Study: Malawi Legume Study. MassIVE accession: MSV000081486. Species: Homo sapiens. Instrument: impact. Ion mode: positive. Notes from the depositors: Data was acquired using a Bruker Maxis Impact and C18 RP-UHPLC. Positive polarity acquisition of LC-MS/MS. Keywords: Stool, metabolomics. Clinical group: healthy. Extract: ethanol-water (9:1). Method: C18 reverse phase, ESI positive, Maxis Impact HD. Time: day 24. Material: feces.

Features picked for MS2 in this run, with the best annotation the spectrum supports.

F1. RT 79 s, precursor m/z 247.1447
247.141, 219 | 237.029, 89 | 229.117, 123 | 201.128, 106 | 201.000, 55
188.072, 999 = C11H10NO2+ loss of C3H9N | 181.018, 68 | 154.989, 75 | 146.061, 660 = C9H8NO+ | 144.082, 195
132.105, 267 | 123.037, 65 | 122.973, 79 | 118.066, 202 = C8H8N+ | 115.058, 68
102.968, 75 | 88.037, 99 | 87.092, 79 = C4H11N2+ | 86.096, 65 = C5H12N+
Interpretation: Ion formula C14H19N2O2+; adduct and structure open.

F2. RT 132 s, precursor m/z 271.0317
271.031, 497 = precursor | 158.007, 25 | 157.014, 64 | 156.011, 999 = C6H6NO2S+ (piece *S(=O)(=O)c1ccc(N)cc1) | 116.026, 64
108.044, 157 = C6H6NO+ | 92.049, 97 = C6H6N+ (piece *c1ccc(N)cc1)
Interpretation: C9H10N4O2S2, seen as [M+H]+. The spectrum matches sulfamethizole, Cc1nnc(NS(=O)(=O)c2ccc(N)cc2)s1 (MSI level 2). Class: Benzenoids > Benzene and substituted derivatives.

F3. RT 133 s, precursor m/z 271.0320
271.032, 517 = precursor | 158.007, 21 | 157.014, 85 | 156.011, 999 = C6H6NO2S+ (piece *S(=O)(=O)c1ccc(N)cc1) | 116.026, 33
110.059, 21 | 108.044, 106 = C6H6NO+ | 92.049, 106 = C6H6N+ (piece *c1ccc(N)cc1)
Interpretation: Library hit: sulfamethizole; C9H10N4O2S2; [M+H]+; Cc1nnc(NS(=O)(=O)c2ccc(N)cc2)s1.

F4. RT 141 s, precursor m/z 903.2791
757.213, 31 | 742.223, 33 | 741.227, 21 | 596.162, 44 | 595.168, 84
579.168, 49 = C27H31O14+ | 453.962, 23 | 435.108, 58 = C24H19O8+ | 434.118, 109 | 433.114, 770 = C21H21O10+
310.120, 21 | 289.067, 28 | 288.057, 180 | 288.026, 25 | 287.055, 999 = C15H11O6+
163.058, 28 | 147.067, 101 | 145.051, 22 | 130.060, 24 | 129.055, 68 = C6H9O3+
85.029, 73 = C4H5O2+
Interpretation: Likely formula C39H50O24 ([M+H]+, ion C39H51O24+).
Chance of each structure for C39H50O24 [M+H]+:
  0.14 CC1OC(Oc2c(-c3ccc(O)cc3)oc3cc(OC4OC(C)C(O)C(O)C4OC4OC(CO)C(O)C(O)C4OC4OC(CO)C(O)C(O)C4O)cc(O)c3c2=O)C(O)C(O)C1O
  0.08 CC1OC(OCC2OC(Oc3c(-c4ccc(O)cc4)oc4cc(OC5OC(C)C(O)C(O)C5O)cc(O)c4c3=O)C(OC3OC(CO)C(O)C(O)C3O)C(O)C2O)C(O)C(O)C1O
  0.07 CC1OC(Oc2cc(O)c3c(=O)c(OC4OC(CO)C(O)C(O)C4OC4OC(C)C(O)C(OC5OC(CO)C(O)C(O)C5O)C4O)c(-c4ccc(O)cc4)oc3c2)C(O)C(O)C1O (in silico)
  0.71 none of these

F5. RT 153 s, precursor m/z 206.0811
206.083, 999 = precursor | 195.042, 48 | 189.076, 114 | 188.071, 590 = C11H10NO2+ loss of H2O | 177.026, 62
170.060, 325 = C11H8NO+ loss of 2 H2O | 166.131, 50 | 164.107, 53 | 161.073, 46 | 161.055, 48
160.076, 843 = C10H10NO+ loss of CH2O2 | 147.059, 62 | 146.059, 226 = C9H8NO+ loss of C2H4O2 | 144.079, 73 | 143.997, 46
143.075, 85 | 142.070, 50 | 142.041, 48 | 133.068, 55 | 132.080, 130 = C9H10N+ (piece *Cc1c[nH]c2ccccc12)
131.069, 169 | 130.066, 473 = C9H8N+ indolylmethyl (quinolinium) | 123.080, 57 | 119.067, 50 | 118.066, 608 = C8H8N+ (piece *c1c[nH]c2ccccc12)
117.057, 46 | 105.074, 137 | 94.914, 98
Interpretation: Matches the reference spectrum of Indolelactic acid. Formula C11H11NO3, ion [M+H]+, structure O=C(O)C(O)Cc1c[nH]c2ccccc12. Compound class: Organoheterocyclic compounds / Indoles and derivatives.

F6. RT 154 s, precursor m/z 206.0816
206.082, 999 = precursor | 193.137, 17 | 189.076, 17 | 188.071, 355 = C11H10NO2+ loss of H2O | 188.020, 14
183.000, 14 | 171.065, 11 | 170.060, 113 = C11H8NO+ loss of 2 H2O | 170.006, 15 | 161.074, 23
160.077, 420 = C10H10NO+ loss of CH2O2 | 146.058, 53 | 144.081, 85 = C10H10N+ loss of CH2O3 | 143.074, 36 | 142.072, 16
133.080, 26 | 132.078, 49 | 131.072, 54 | 130.065, 404 = C9H8N+ indolylmethyl (quinolinium) | 128.051, 14
127.037, 15 | 123.954, 21 | 119.073, 17 | 118.065, 140 = C8H8N+ (piece *c1c[nH]c2ccccc12) | 117.061, 15
116.058, 17 | 105.033, 24 | 104.046, 11
Interpretation: C11H11NO3, seen as [M+H]+. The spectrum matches Indolelactic acid, O=C(O)C(O)Cc1c[nH]c2ccccc12 (MSI level 2).

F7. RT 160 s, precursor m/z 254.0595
254.059, 999 = precursor | 243.078, 11 | 232.987, 14 | 213.008, 11 | 202.918, 11
194.036, 15 | 190.098, 44 = C10H12N3O+ loss of O2S | 188.082, 70 = C10H10N3O+ loss of H2O2S | 181.864, 11 | 176.024, 12
170.995, 16 | 160.086, 27 = C9H10N3+ loss of CH2O3S | 157.071, 11 | 157.015, 46 | 156.011, 333 = C6H6NO2S+ loss of C4H6N2O
155.986, 26 = C4H2N3O2S+ loss of C6H10O | 148.088, 29 = C8H10N3+ | 147.079, 29 | 139.032, 16 = C6H7N2S+ | 133.061, 11
120.054, 10 | 115.121, 14 | 109.907, 10 | 108.044, 128 = C6H6NO+ | 108.027, 17
99.055, 86 = C4H7N2O+ | 93.057, 105 | 92.052, 44
Interpretation: Ion formula C10H12N3O3S+; adduct and structure open. Class: Benzene and substituted derivatives.

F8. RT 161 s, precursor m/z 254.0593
254.060, 999 = precursor | 194.164, 12 | 194.040, 12 | 191.093, 12 | 190.098, 69 = C10H12N3O+ loss of O2S
188.084, 97 | 160.085, 40 | 158.006, 17 | 157.012, 41 | 156.011, 519 = C6H6NO2S+ loss of C4H6N2O
149.092, 21 | 148.091, 18 | 147.077, 64 | 146.072, 23 = C8H8N3+ | 109.048, 26
108.045, 104 = C6H6NO+ | 107.061, 18 | 99.056, 75 = C4H7N2O+ | 93.057, 102 | 92.049, 111 = C6H6N+
84.047, 12
Interpretation: Ion formula C10H12N3O3S+; adduct and structure open. Class: Benzene and substituted derivatives.

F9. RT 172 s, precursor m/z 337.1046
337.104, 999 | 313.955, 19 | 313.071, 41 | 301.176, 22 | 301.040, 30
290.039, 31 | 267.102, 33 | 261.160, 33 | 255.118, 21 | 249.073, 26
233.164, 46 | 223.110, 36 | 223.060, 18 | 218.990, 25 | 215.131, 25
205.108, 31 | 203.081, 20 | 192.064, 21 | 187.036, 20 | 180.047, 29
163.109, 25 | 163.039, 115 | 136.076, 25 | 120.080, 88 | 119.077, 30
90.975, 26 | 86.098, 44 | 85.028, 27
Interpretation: No annotation.

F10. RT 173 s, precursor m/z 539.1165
539.118, 999 = precursor | 532.238, 41 | 523.263, 26 | 521.109, 29 = C25H22NaO11+ loss of H2O | 491.280, 30
484.766, 25 | 429.069, 38 | 393.090, 27 | 384.957, 26 | 378.103, 52
377.082, 86 = C16H18NaO9+ | 374.924, 26 | 360.921, 27 | 359.069, 75 | 341.071, 48
333.044, 29 | 304.031, 25 | 255.021, 26 | 237.013, 31 | 224.146, 35
216.056, 25 | 211.994, 26 | 204.099, 39 | 193.048, 27 | 179.040, 34
164.035, 45 | 163.039, 224 = C9H7O3+ | 152.983, 25
Interpretation: Ion formula C25H24NaO12+; adduct and structure open.
Chance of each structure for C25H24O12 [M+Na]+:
  0.10 Isochlorogenic acid A, O=C(C=Cc1ccc(O)c(O)c1)OC1CC(O)(C(=O)O)CC(OC(=O)C=Cc2ccc(O)c(O)c2)C1O
  0.09 Cynarin, O=C(C=Cc1ccc(O)c(O)c1)OC1CC(OC(=O)C=Cc2ccc(O)c(O)c2)(C(=O)O)CC(O)C1O
  0.05 3,4-di-O-caffeoylquinic acid, O=C(C=Cc1ccc(O)c(O)c1)OC1CC(O)(C(=O)O)CC(O)C1OC(=O)C=Cc1ccc(O)c(O)c1
  0.04 O=C(C=Cc1ccc(O)c(O)c1)OC1CC(O)(C(=O)O)CC(O)C1OC(=O)C=Cc1cc(O)cc(O)c1
  0.72 none of these

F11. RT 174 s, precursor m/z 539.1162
539.117, 999 = precursor | 537.331, 49 | 537.188, 46 | 536.734, 55 | 488.056, 65
477.263, 71 | 435.064, 50 | 434.741, 42 | 418.702, 42 | 417.089, 42
378.083, 61 | 377.087, 140 | 360.064, 54 | 359.067, 58 | 242.067, 42
215.056, 55 = C9H11O6+ | 213.996, 42 | 205.109, 41 | 203.002, 42 = C3H7O10+ | 197.053, 77
185.024, 61 | 174.226, 44 | 163.038, 359 = C9H7O3+ | 154.947, 47 | 147.043, 83
136.074, 75 | 134.012, 50 | 132.097, 52
Interpretation: Ion formula C25H24NaO12+; adduct and structure open.
Chance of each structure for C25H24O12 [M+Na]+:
  0.07 Isochlorogenic acid A, O=C(C=Cc1ccc(O)c(O)c1)OC1CC(O)(C(=O)O)CC(OC(=O)C=Cc2ccc(O)c(O)c2)C1O
  0.05 3,4-di-O-caffeoylquinic acid, O=C(C=Cc1ccc(O)c(O)c1)OC1CC(O)(C(=O)O)CC(O)C1OC(=O)C=Cc1ccc(O)c(O)c1
  0.88 none of these

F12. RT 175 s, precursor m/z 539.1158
539.115, 999 = precursor | 501.055, 33 | 499.110, 31 | 459.113, 31 | 458.173, 37
450.848, 29 | 426.242, 30 | 418.280, 36 | 386.138, 41 | 377.384, 30
377.086, 155 | 359.076, 46 | 354.024, 30 | 300.887, 29 | 289.056, 37 = C11H13O9+
274.049, 38 | 245.075, 42 | 237.003, 30 | 231.067, 33 = C13H11O4+ | 229.156, 29
195.117, 37 = C15H15+ | 193.014, 29 = C9H5O5+ | 163.037, 170 = C7H8NaO3+ | 155.000, 33 | 136.060, 42
135.045, 31 = C8H7O2+ | 133.087, 31 = C6H13O3+ | 99.033, 29
Interpretation: Ion formula C25H24NaO12+; adduct and structure open.
Chance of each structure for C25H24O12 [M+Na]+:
  0.07 3,4-di-O-caffeoylquinic acid, O=C(C=Cc1ccc(O)c(O)c1)OC1CC(O)(C(=O)O)CC(O)C1OC(=O)C=Cc1ccc(O)c(O)c1
  0.05 Isochlorogenic acid A, O=C(C=Cc1ccc(O)c(O)c1)OC1CC(O)(C(=O)O)CC(OC(=O)C=Cc2ccc(O)c(O)c2)C1O
  0.04 O=C(C=Cc1ccc(O)c(O)c1)OC1CC(O)(C(=O)O)CC(O)C1OC(=O)C=Cc1cc(O)cc(O)c1
  0.84 none of these

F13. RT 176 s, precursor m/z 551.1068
532.764, 38 | 499.767, 41 | 445.111, 57 = C22H21O10+ | 422.864, 38 | 314.168, 49
309.058, 46 = C14H13O8+ | 307.949, 46 | 305.061, 49 | 304.053, 55 | 303.050, 999 = C15H11O7+
301.154, 43 | 289.190, 46 | 289.010, 45 | 287.163, 41 | 267.200, 60
266.961, 41 | 264.159, 63 | 261.907, 45 | 259.165, 40 | 163.039, 103 = C9H7O3+
149.026, 55 | 145.048, 181 | 145.016, 48 | 109.031, 65 | 103.040, 38
97.027, 38 | 91.037, 40 | 86.034, 37
Interpretation: Ion formula C24H23O15+; adduct and structure open. Class: Flavonoids.

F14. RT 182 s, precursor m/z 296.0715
296.070, 999 = precursor | 285.046, 52 | 252.991, 47 | 241.074, 60 | 233.121, 45
230.092, 95 = C12H12N3O2+ loss of H2O2S | 216.872, 60 | 198.022, 399 = C8H8NO3S+ (piece *S(=O)(=O)c1ccc(NC(C)=O)cc1) | 190.097, 64 = C10H12N3O+ | 188.083, 178 = C10H10N3O+
184.088, 48 = C11H10N3+ | 179.009, 43 | 162.066, 50 = C8H8N3O+ | 161.094, 66 | 161.005, 60 = C9H5OS+
160.087, 45 = C9H10N3+ | 156.012, 59 = C6H6NO2S+ | 150.050, 83 | 149.090, 50 | 146.070, 124 = C8H8N3+
137.080, 69 | 137.064, 48 | 134.061, 394 = C8H8NO+ (piece *c1ccc(NC(C)=O)cc1) | 123.057, 45 | 109.101, 50
108.043, 111 = C6H6NO+ | 90.976, 43 | 87.045, 45 = C4H7O2+
Interpretation: C12H13N3O4S, seen as [M+H]+; assigned to Acetyl-sulfamethoxazole, CC(=O)Nc1ccc(S(=O)(=O)Nc2cc(C)on2)cc1. Class: Benzene and substituted derivatives.
Chance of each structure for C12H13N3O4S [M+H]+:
  1.00 Acetyl-sulfamethoxazole, CC(=O)Nc1ccc(S(=O)(=O)Nc2cc(C)on2)cc1
  0.00 none of these

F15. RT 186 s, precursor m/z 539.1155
539.118, 999 = precursor | 535.114, 35 | 493.104, 48 | 463.177, 80 | 456.738, 30
412.971, 46 | 395.079, 40 = C21H15O8+ | 378.085, 34 | 377.091, 164 | 375.089, 32
359.070, 71 | 341.064, 34 | 325.893, 36 | 288.061, 80 | 287.058, 136
273.028, 35 | 255.027, 31 = C12H8NaO5+ | 225.011, 44 | 218.999, 48 = C3H7O11+ | 215.063, 46
185.020, 94 = C9H6NaO3+ | 181.040, 38 | 179.005, 39 | 163.038, 449 = C9H7O3+ | 145.097, 52
145.029, 38 = C9H5O2+ | 135.044, 45 = C8H7O2+ | 127.037, 29 = C4H8NaO3+
Interpretation: Ion formula C25H24NaO12+; adduct and structure open.
Chance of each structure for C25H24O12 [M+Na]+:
  0.07 Cynarin, O=C(C=Cc1ccc(O)c(O)c1)OC1CC(OC(=O)C=Cc2ccc(O)c(O)c2)(C(=O)O)CC(O)C1O
  0.06 Isochlorogenic acid A, O=C(C=Cc1ccc(O)c(O)c1)OC1CC(O)(C(=O)O)CC(OC(=O)C=Cc2ccc(O)c(O)c2)C1O
  0.05 O=C(C=Cc1ccc(O)c(O)c1)OC1CC(O)(C(=O)O)CC(O)C1OC(=O)C=Cc1cc(O)cc(O)c1
  0.04 3,4-di-O-caffeoylquinic acid, O=C(C=Cc1ccc(O)c(O)c1)OC1CC(O)(C(=O)O)CC(O)C1OC(=O)C=Cc1ccc(O)c(O)c1
  0.78 none of these

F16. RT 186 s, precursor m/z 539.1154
539.115, 999 = precursor | 537.270, 44 | 536.117, 49 | 535.732, 24 | 499.661, 23
493.107, 25 = C24H22NaO10+ loss of CH2O2 | 435.045, 24 | 408.901, 30 | 403.135, 31 | 378.108, 30
377.085, 182 | 375.003, 26 | 361.001, 23 | 359.076, 77 | 297.081, 23
288.064, 88 | 287.053, 57 | 273.035, 62 | 272.996, 24 | 255.017, 30
215.034, 25 = C12H7O4+ | 185.021, 65 = C9H6NaO3+ | 164.041, 37 | 163.039, 266 = C9H7O3+ | 154.986, 27
149.022, 54 = C6H6NaO3+ | 145.027, 27 = C7H6NaO2+ | 135.045, 29 = C8H7O2+
Interpretation: Isochlorogenic acid A, O=C(C=Cc1ccc(O)c(O)c1)OC1CC(O)(C(=O)O)CC(OC(=O)C=Cc2ccc(O)c(O)c2)C1O or a close isomer (C25H24O12, [M+Na]+).
Chance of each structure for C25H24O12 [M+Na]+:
  0.30 3,4-di-O-caffeoylquinic acid, O=C(C=Cc1ccc(O)c(O)c1)OC1CC(O)(C(=O)O)CC(O)C1OC(=O)C=Cc1ccc(O)c(O)c1
  0.12 O=C(O)C1(O)CC(O)C(O)(C(=O)C=Cc2ccc(O)c(O)c2)C(O)(C(=O)C=Cc2ccc(O)c(O)c2)C1
  0.09 Isochlorogenic acid A, O=C(C=Cc1ccc(O)c(O)c1)OC1CC(O)(C(=O)O)CC(OC(=O)C=Cc2ccc(O)c(O)c2)C1O
  0.08 Cynarin, O=C(C=Cc1ccc(O)c(O)c1)OC1CC(OC(=O)C=Cc2ccc(O)c(O)c2)(C(=O)O)CC(O)C1O
  0.05 1,4-Dicaffeoylquinic acid, O=C(C=Cc1ccc(O)c(O)c1)OC1C(O)CC(OC(=O)C=Cc2ccc(O)c(O)c2)(C(=O)O)CC1O
  0.36 none of these

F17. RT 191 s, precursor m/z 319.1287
319.129, 580 = precursor | 306.059, 47 | 303.106, 206 | 302.101, 999 = C16H16NO5+ loss of NH3 | 302.045, 49
285.096, 75 | 284.091, 306 = C16H14NO4+ loss of H2O + NH3 | 274.110, 129 = C15H16NO4+ loss of CH3NO | 273.121, 59 | 257.100, 148
256.100, 541 | 241.084, 48 | 228.104, 165 = C14H14NO2+ loss of C2H5NO3 | 227.080, 55 = C13H11N2O2+ loss of C3H8O3 | 215.087, 57
214.084, 187 | 201.111, 54 | 200.106, 57 = C13H14NO+ | 188.070, 296 = C11H10NO2+ | 186.097, 54
185.084, 55 | 184.059, 139 | 166.049, 50 = C8H8NO3+ | 164.043, 82 | 163.039, 329 = C9H7O3+
160.075, 65 = C10H10NO+ | 138.052, 92 | 136.046, 60
Interpretation: Ion formula C16H19N2O5+; adduct and structure open.

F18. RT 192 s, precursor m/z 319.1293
319.128, 509 = precursor | 303.102, 127 | 302.163, 65 | 302.102, 999 = C16H16NO5+ loss of NH3 | 301.115, 82
293.964, 65 | 287.134, 54 | 284.092, 369 = C16H14NO4+ loss of H2O + NH3 | 280.905, 53 | 275.111, 54
274.103, 71 | 273.129, 76 | 257.099, 124 | 256.098, 665 = C15H14NO3+ loss of CH5NO2 | 255.112, 74 = C15H15N2O2+ loss of CH2O2 + H2O
255.021, 60 | 239.091, 74 = C12H15O5+ loss of C4H4N2 | 228.105, 129 | 214.086, 203 = C13H12NO2+ | 204.992, 53
200.109, 122 = C13H14NO+ | 188.069, 176 = C11H10NO2+ | 186.098, 111 | 184.070, 65 | 164.050, 67
163.040, 550 = C9H7O3+ | 161.825, 56 | 161.080, 54 = C7H13O4+
Interpretation: Ion formula C16H19N2O5+; adduct and structure open.

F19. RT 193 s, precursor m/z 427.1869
427.186, 509 = precursor | 425.161, 61 | 408.118, 47 | 408.021, 45 | 404.463, 50
367.079, 50 | 304.981, 58 | 298.883, 42 | 291.133, 42 = C15H19N2O4+ | 290.952, 47
278.052, 72 | 277.116, 52 = C14H17N2O4+ | 266.159, 230 | 265.155, 467 = C14H21N2O3+ | 252.146, 127
251.134, 144 | 240.028, 53 | 177.054, 999 = C10H9O3+ | 174.105, 44 | 163.118, 42
163.038, 351 = C9H7O3+ | 145.029, 152 = C9H5O2+ | 140.998, 42 | 140.977, 81 | 135.044, 119 = C8H7O2+
133.971, 45 = C2NO6+ | 117.032, 45 | 111.075, 49
Interpretation: Likely formula C23H26N2O6 ([M+H]+, ion C23H27N2O6+).
Chance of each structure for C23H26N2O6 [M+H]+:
  0.12 COc1cc(C=CC(=O)NCCCCNC(=O)C=Cc2ccc(O)c(O)c2)ccc1O (in silico)
  0.04 COc1cc(C=CC(=O)N(CCCCN)C(=O)C=Cc2ccc(O)c(O)c2)ccc1O (in silico)
  0.84 none of these

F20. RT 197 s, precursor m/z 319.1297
319.129, 475 = precursor | 317.138, 69 | 303.106, 94 | 302.102, 999 = C16H16NO5+ loss of NH3 | 301.135, 49
298.152, 49 | 285.109, 64 | 284.095, 390 | 283.107, 48 = C16H15N2O3+ loss of 2 H2O | 283.072, 61
273.014, 51 | 257.095, 69 | 256.095, 484 = C15H14NO3+ loss of CH5NO2 | 255.112, 163 = C15H15N2O2+ loss of CH2O2 + H2O | 229.106, 118
228.102, 192 = C14H14NO2+ loss of C2H5NO3 | 214.087, 392 = C13H12NO2+ | 213.091, 49 = C14H13O2+ | 199.121, 61 | 188.072, 256 = C11H10NO2+
186.091, 97 = C12H12NO+ | 185.078, 72 | 184.071, 96 | 166.050, 63 = C8H8NO3+ | 163.042, 72
162.050, 70 | 160.073, 51 | 145.030, 51 = C9H5O2+
Interpretation: Ion formula C16H19N2O5+; adduct and structure open.

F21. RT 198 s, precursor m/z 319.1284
319.131, 371 = precursor | 303.110, 154 | 302.104, 999 = C16H16NO5+ loss of NH3 | 301.124, 88 | 296.910, 70
285.095, 137 | 284.098, 241 | 283.105, 91 | 274.108, 59 = C15H16NO4+ loss of CH3NO | 267.088, 55
257.101, 224 | 257.067, 95 | 256.097, 626 = C15H14NO3+ loss of CH5NO2 | 256.024, 50 | 255.115, 109
234.104, 48 | 228.100, 129 | 214.084, 258 | 210.093, 45 = C14H12NO+ | 200.107, 57 = C13H14NO+
188.066, 78 | 184.065, 49 | 163.038, 242 = C9H7O3+ | 162.056, 55 = C9H8NO2+ | 159.014, 46
135.044, 98 = C8H7O2+ | 127.071, 50 | 122.055, 49
Interpretation: Ion formula C16H19N2O5+; adduct and structure open.

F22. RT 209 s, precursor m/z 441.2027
441.203, 490 = precursor | 293.126, 21 | 291.137, 60 = C20H19O2+ | 266.156, 78 | 265.155, 567 = C14H21N2O3+
248.126, 22 | 247.143, 22 | 179.059, 32 | 178.059, 91 | 177.054, 999 = C10H9O3+
177.014, 28 | 149.058, 54 | 147.046, 27 | 145.030, 101 | 134.031, 34
117.034, 64 = C8H5O+
Interpretation: C24H28N2O6, [M+H]+: Diferuloyl putrescine or an isomer (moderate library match). c1cc(C=CC(=O)NCCCCNC(=O)C=Cc2ccc(O)c(OC)c2)cc(OC)c1O. (Benzenoids > Phenols)
